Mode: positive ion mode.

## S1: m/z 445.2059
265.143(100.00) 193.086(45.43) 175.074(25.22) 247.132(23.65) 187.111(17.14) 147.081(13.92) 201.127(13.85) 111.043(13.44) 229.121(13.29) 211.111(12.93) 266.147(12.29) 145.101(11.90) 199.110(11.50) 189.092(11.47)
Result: [M+H]+ of C21H32O10; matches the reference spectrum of C1(O)C(O)C(CO)OC(OC2CC3(C)COC(C)(C2)C3(O)C=CC(C)=CC(=O)O)C1O. Stereochemistry is not determined. RT 150 s.
Peaks:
- 111.043 C6H7O2+
- 145.101 C11H13+
- 147.081 C10H11O+
- 175.074 C11H11O2+
- 187.111 C13H15O+
- 189.092 C12H13O2+
- 193.086 C11H13O3+
- 201.127 C14H17O+
- 211.111 C15H15O+
- 229.121 C15H17O2+
- 247.132 C15H19O3+
- 265.143 C15H21O4+

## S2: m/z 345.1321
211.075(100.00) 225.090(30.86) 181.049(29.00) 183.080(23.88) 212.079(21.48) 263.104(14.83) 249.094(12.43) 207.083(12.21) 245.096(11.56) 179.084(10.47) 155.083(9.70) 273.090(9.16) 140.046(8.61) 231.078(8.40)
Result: C19H21O6+; most likely C19H20O6 as [M+H]+. No structure assigned. RT 162 s.
Ranked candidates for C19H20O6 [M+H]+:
- carpinontriol B, O=C1CCc2ccc(O)c(c2)-c2cc(ccc2O)CC(O)C(O)C1O 14%
- Carpinontriol A, O=C1CC(O)C(O)Cc2ccc(O)c(c2)-c2cc(ccc2O)CC1O 11%
- O=C1CC(O)Cc2ccc(O)c(c2)-c2cc(ccc2O)CC(O)C1O 5%
- none of these 70%
Peaks:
- 181.049 C9H9O4+
- 183.080 C13H11O+
- 211.075 C14H11O2+
- 225.090 C15H13O2+
- 245.096 C18H13O+
- 273.090 C19H13O2+ (H8O4 lost)

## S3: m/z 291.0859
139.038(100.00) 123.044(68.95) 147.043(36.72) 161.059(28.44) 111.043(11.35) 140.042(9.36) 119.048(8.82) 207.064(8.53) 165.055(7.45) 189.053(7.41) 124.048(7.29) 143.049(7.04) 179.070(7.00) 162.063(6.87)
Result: [M+H]+, C15H14O6, Oc1cc(O)c2c(c1)OC(c1ccc(O)c(O)c1)C(O)C2, epicatechin [level 2] Alternative with the same formula: 3`,4,4`,5,7-Pentahydroxyflavan (Oc1cc(O)c2c(c1)OC(c1ccc(O)c(O)c1)CC2O). RT 123 s.
Peaks:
- 111.043 C6H7O2+
- 119.048 C8H7O+
- 123.044 C7H7O2+
- 139.038 C7H7O3+
- 143.049 C10H7O+
- 147.043 C9H7O2+
- 161.059 C10H9O2+
- 165.055 C9H9O3+
- 179.070 C10H11O3+

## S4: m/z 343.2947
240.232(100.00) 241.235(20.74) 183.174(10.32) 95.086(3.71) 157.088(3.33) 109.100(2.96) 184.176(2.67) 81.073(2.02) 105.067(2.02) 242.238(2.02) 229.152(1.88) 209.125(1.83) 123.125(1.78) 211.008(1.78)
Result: Composition C19H39N2O3+; not identified further. RT 282 s.
Peaks:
- 183.174 C12H23O+
- 240.232 C15H30NO+

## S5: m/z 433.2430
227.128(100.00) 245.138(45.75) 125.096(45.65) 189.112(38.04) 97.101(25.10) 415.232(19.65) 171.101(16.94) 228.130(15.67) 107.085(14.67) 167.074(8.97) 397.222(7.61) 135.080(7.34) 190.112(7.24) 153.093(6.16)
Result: Best ion formula, uncertain: C21H37O9+. RT 262 s.
Peaks:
- 97.101 C7H13+
- 107.085 C8H11+
- 125.096 C8H13O+
- 135.080 C9H11O+
- 171.101 C9H15O3+
- 189.112 C9H17O4+
- 227.128 C12H19O4+
- 245.138 C12H21O5+
- 397.222 C21H33O7+ (2 H2O lost)
- 415.232 C21H35O8+ (H2O lost)

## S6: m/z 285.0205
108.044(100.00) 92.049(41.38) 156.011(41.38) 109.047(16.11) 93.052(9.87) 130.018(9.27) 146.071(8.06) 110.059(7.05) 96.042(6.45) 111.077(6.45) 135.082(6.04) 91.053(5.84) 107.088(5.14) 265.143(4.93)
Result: [M+H]+ of C10H9ClN4O2S. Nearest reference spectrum Sulfachloropyridazine, c1(Cl)ccc(NS(=O)(=O)c2ccc(N)cc2)nn1; the fit is partial, so an isomer is as likely. RT 161 s.
Peaks:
- 92.049 C6H6N+
- 108.044 C6H6NO+
- 130.018 C4H5ClN3+
- 156.011 C6H6NO2S+

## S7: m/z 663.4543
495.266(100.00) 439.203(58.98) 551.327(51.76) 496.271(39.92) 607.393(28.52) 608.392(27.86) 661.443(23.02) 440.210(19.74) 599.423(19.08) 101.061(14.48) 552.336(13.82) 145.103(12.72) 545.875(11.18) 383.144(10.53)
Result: [M+H]+ of C42H63O4P. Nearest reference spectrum Tris(2,4-di-tert-butylphenyl)phosphate, CC(C)(C)c1ccc(OP(=O)(Oc2ccc(C(C)(C)C)cc2C(C)(C)C)Oc2ccc(C(C)(C)C)cc2C(C)(C)C)c(C(C)(C)C)c1; the fit is partial, so an isomer is as likely. RT 498 s.
Peaks:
- 439.203 C26H32O4P+
- 440.210 C26H33O4P+•
- 495.266 C30H40O4P+
- 551.327 C34H48O4P+
- 552.336 C34H49O4P+•
- 607.393 C38H56O4P+ (C4H8 lost)

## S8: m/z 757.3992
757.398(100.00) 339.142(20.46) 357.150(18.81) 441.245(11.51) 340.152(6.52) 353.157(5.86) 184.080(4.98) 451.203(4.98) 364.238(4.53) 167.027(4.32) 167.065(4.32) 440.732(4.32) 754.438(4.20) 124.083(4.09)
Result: Best formula C41H50F2N8O4 as [M+H]+; not identified further. RT 416 s.
Peaks:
- 167.027 C4H5F2N2O3+
- 184.080 C9H10F2N2+•
- 757.398 precursor

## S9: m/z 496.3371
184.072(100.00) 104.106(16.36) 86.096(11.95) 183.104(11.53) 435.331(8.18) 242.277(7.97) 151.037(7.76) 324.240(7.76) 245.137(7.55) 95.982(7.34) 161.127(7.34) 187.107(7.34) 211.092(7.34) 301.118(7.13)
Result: Lipid: LPC 16:0 (C24H50NO7P, [M+H]+). RT 377 s.
Peaks:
- 86.096 C5H12N+
- 104.106 C5H14NO+
- 183.104 C13H13N+•
- 184.072 C5H15NO4P+

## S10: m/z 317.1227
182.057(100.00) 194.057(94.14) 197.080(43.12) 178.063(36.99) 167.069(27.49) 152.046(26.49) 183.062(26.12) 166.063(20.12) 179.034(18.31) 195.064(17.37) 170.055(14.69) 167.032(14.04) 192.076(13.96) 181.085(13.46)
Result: C14H21O8+; most likely C14H20O8 as [M+H]+. No structure assigned. RT 136 s.
Peaks:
- 152.046 C8H8O3+•
- 166.063 C9H10O3+•
- 178.063 C10H10O3+•
- 181.085 C10H13O3+
- 182.057 C9H10O4+•
- 194.057 C10H10O4+•
- 197.080 C10H13O4+

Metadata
Source: Homo sapiens
Acquired on: maXis
Run details: extract: methanol 100%; time: clinic visit; clinical group: transplant recipients, chronic illness; material: face skin swab; treatment: immunosuppressant therapy after organ transplant; side: Left; method: reverse phase C18, ESI positive, maXis Impact HD
Data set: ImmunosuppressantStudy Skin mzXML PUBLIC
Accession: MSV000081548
